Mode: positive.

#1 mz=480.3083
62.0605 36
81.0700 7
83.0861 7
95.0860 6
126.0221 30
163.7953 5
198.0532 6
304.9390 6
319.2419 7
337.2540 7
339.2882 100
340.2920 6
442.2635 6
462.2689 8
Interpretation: Fragments: 339.2882 C21H39O3+, 62.0605 C2H8NO+. [M+H]+ of LPE 18:1, C23H46NO7P (rule-based lipid annotation). The chain is known only by its carbons and double bonds. Elutes at 6.3 min.

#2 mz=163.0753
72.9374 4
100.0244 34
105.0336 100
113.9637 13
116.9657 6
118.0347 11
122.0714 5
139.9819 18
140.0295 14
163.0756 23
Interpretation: Ion formula C10H11O2+; adduct and structure open. Elutes at 6.5 min.
Possible structures (probability): 3-hydroxypropyl benzoate, O=C(OCCCO)c1ccccc1 as [M+H-H2O]+ 0.05; Benzoylacetone, CC(=O)CC(=O)c1ccccc1 as [M+H]+ 0.05; Allyl benzoate, C=CCOC(=O)c1ccccc1 as [M+H]+ 0.04; other 0.86

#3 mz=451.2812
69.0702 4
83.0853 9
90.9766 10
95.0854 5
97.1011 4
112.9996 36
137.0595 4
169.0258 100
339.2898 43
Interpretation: Fragment formulas: 339.2898 C21H39O3+, 169.0258 C4H10O5P+, 112.9996 CH6O4P+, 83.0853 C6H11+. C22H44O7P+; most likely C22H43O7P as [M+H]+. No structure assigned. Elutes at 7.1 min.
Possible structures for C22H43O7P [M+H]+ (probability): CCCCCCCCC=CCCCCCCCC(=O)OCC(O)COP(=O)(O)OC 0.46; CCCCCCCCC=CCCCCCCCC(=O)OC(CO)COP(=O)(O)OC 0.08; CCCCCCCCC=CCCCCCCCC(=O)OCC(O)COCP(=O)(O)O 0.03; other 0.43

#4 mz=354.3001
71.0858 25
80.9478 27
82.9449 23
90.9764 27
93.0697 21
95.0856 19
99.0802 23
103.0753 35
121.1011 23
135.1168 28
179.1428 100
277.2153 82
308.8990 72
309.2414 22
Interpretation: Fragments: 277.2153 C18H29O2+, 179.1428 C12H19O+, 135.1168 C10H15+, 103.0753 C5H11O2+, 99.0802 C6H11O+, 71.0858 C5H11+. Ion formula C21H40NO3+; adduct and structure open. Elutes at 7.4 min.

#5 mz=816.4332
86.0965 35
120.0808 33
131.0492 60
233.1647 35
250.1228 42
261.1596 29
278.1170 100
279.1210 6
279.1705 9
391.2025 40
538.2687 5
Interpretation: Main product ions: 391.2025 C24H27N2O3+, 278.1170 C18H16NO2+, 250.1228 C17H16NO+, 131.0492 C9H7O+. C48H58N5O7+; most likely C48H57N5O7 as [M+H]+. No structure assigned. Elutes at 6.5 min.
Possible structures for C48H57N5O7 [M+H]+ (probability): CC(C)CC(NC(=O)C(Cc1ccccc1)NC(=O)C(CC(C)C)NC(=O)C(Cc1ccccc1)NC(=O)C=Cc1ccccc1)C(=O)NC(Cc1ccccc1)C(=O)O (in silico) 0.18; other 0.82

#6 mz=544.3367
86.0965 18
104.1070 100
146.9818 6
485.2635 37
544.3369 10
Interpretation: LPC 18:1, C26H52NO7P, [M+Na]+ (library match). Compound class: lysophosphatidylcholine. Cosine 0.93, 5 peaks. Elutes at 6.4 min.

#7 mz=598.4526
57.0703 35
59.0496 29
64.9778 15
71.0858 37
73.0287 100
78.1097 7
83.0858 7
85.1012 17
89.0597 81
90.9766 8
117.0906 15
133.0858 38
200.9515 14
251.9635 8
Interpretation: Main product ions: 133.0858 C6H13O3+, 89.0597 C4H9O2+, 73.0287 C3H5O2+. C30H64NO10+; most likely C30H60O10 as [M+NH4]+. No structure assigned. Elutes at 7.8 min.
Possible structures for C30H60O10 [M+NH4]+ (probability): CCCCCCCCCCCCCOCCOCCOCCOCCOCCOCCOCCOCCOC=O (in silico) 0.18; CCCCCCCCCCCCCOCCOCCOCCOCCOCCOCCOCCOCCC(=O)O 0.04; other 0.78

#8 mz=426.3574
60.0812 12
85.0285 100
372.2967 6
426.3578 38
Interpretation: Assigned ions: 85.0285 C4H5O2+, 60.0812 C3H10N+. Ion formula C25H48NO4+; adduct and structure open. Class: Fatty Acyls. Elutes at 6.7 min.

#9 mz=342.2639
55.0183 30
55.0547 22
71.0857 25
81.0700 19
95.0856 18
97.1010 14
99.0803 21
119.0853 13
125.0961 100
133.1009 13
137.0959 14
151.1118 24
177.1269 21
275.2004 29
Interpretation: Peaks explained: 275.2004 C18H27O2+, 125.0961 C8H13O+, 55.0183 C3H3O+. Ion formula C19H36NO4+; adduct and structure open. Elutes at 7.1 min.

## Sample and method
Species: Mus musculus
Mass spectrometer: Q Exactive
Preparation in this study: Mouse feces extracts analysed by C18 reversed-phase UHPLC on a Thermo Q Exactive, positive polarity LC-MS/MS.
Medium: high-fat diet
Material: feces
Dataset: SEED - Fpr1
